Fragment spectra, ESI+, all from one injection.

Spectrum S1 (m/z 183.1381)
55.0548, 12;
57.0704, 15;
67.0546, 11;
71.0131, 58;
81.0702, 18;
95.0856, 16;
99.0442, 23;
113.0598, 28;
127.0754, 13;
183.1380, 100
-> Main product ions: 113.0598 C6H9O2+, 99.0442 C5H7O2+, 81.0702 C6H9+, 71.0131 C3H3O2+. C11H19O2+; most likely C11H18O2 as [M+H]+. No structure assigned. RT 473 s.

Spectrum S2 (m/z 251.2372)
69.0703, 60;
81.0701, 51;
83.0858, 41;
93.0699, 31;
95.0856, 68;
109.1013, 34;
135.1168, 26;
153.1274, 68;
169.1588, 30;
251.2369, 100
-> Main product ions: 153.1274 C10H17O+, 95.0856 C7H11+, 69.0703 C5H9+. C17H31O+; most likely C17H30O as [M+H]+. No structure assigned. Likely class: Organooxygen compounds. RT 474 s.
Candidates for C17H30O [M+H]+, with the chance of each: CCCCCCCCC(=O)C=CC1CCCCC1 (in silico): 0.11; not listed: 0.89

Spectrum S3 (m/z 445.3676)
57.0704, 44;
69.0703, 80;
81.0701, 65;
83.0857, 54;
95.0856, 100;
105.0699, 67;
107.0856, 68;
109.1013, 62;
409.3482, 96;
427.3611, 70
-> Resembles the [M+H-H2O]+ spectrum of cholestan-6-oxo-3,5-diol (LMST01010126) (CC(C)CCCC(C)C1CCC2C3CC(=O)C4(O)CC(O)CCC4(C)C3CCC12C, m/z 401.3414); the precursor differs by +C2H4O. That gives C29H49O3+. Treat the relationship as a lead only. RT 475 s.

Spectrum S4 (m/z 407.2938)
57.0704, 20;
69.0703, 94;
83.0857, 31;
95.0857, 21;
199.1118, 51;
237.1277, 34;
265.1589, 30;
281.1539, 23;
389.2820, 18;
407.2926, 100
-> Peaks explained: 237.1277 C17H17O+, 199.1118 C14H15O+, 69.0703 C5H9+. The ion is C28H39O2+. RT 475 s.

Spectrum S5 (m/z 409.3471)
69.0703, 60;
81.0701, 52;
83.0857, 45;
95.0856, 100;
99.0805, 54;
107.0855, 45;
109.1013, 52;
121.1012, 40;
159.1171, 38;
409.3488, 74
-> Peaks explained: 99.0805 C6H11O+, 95.0856 C7H11+, 69.0703 C5H9+. The ion is C29H45O+. RT 477 s.

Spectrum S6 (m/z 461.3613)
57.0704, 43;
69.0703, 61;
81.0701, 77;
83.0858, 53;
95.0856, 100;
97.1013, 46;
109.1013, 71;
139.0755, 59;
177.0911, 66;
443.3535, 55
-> Fragment formulas: 177.0911 C11H13O2+, 139.0755 C8H11O2+, 109.1013 C8H13+, 95.0856 C7H11+, 81.0701 C6H9+, 69.0703 C5H9+. The ion is C29H49O4+. Likely class: Prenol lipids. RT 478 s.

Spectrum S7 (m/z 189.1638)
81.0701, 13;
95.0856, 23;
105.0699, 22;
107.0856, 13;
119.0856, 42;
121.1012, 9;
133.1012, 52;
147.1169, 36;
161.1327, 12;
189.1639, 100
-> Fragment formulas: 119.0856 C9H11+, 105.0699 C8H9+, 95.0856 C7H11+. The ion is C14H21+. RT 479 s.

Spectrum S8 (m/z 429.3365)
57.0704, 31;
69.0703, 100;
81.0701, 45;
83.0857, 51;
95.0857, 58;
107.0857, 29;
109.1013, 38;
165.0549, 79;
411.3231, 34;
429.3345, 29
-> C28H45O3+; most likely C28H44O3 as [M+H]+. No structure assigned. Likely class: Steroids and steroid derivatives. RT 481 s.
Candidates for C28H44O3 [M+H]+, with the chance of each: Ergosterol peroxide, CC(C)C(C)C=CC(C)C1CCC2C1(C)CCC1C23C=CC2(CC(O)CCC12C)OO3: 0.27; CC(C)C(C)C=CC(C)C1CCC2C3C4=CC5(CC(O)CCC5(C)C3CCC12C)OO4: 0.14; 3beta,5alpha-dihydroxyergosta-7,22-dien-6-one, CC(C)C(C)C=CC(C)C1CCC2C3=CC(=O)C4(O)CC(O)CCC4(C)C3CCC21C: 0.10; Sarocladione, CC1=CCCC2(C)C(CCC2C(C)C=CC(C)C(C)C)C(=O)C2CC(=O)CC(CC1)O2: 0.06; CC(C)C(C)C=CC(C)C1CCC2(C)C1CCC1C3(C)CCC(O)CC34C=CC12OO4: 0.04; not listed: 0.39

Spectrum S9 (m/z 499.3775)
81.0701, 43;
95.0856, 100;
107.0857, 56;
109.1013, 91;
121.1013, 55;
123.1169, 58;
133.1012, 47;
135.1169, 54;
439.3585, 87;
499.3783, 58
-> Assigned ions: 439.3585 C30H47O2+, 109.1013 C8H13+, 107.0857 C8H11+, 95.0856 C7H11+, 81.0701 C6H9+. The ion is C32H51O4+. RT 482 s.

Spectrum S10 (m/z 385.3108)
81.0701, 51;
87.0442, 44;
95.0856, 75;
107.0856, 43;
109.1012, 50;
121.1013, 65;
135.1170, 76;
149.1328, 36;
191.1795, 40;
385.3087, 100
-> Fragments: 109.1012 C8H13+, 95.0856 C7H11+, 81.0701 C6H9+. The ion is C26H41O2+. RT 484 s.

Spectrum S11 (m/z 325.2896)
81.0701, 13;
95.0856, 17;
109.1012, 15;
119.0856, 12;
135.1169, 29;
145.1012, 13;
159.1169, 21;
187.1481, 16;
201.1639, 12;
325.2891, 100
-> Fragment formulas: 201.1639 C15H21+, 119.0856 C9H11+, 109.1012 C8H13+, 95.0856 C7H11+, 81.0701 C6H9+. The ion is C24H37+. RT 489 s.

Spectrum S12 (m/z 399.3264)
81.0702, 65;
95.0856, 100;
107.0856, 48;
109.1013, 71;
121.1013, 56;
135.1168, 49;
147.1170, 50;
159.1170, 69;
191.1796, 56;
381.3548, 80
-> Fragment formulas: 191.1796 C14H23+, 109.1013 C8H13+, 95.0856 C7H11+, 81.0702 C6H9+. The ion is C27H43O2+. RT 496 s.

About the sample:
Source given for the study: environmental samples
MS platform: Q Exactive
Study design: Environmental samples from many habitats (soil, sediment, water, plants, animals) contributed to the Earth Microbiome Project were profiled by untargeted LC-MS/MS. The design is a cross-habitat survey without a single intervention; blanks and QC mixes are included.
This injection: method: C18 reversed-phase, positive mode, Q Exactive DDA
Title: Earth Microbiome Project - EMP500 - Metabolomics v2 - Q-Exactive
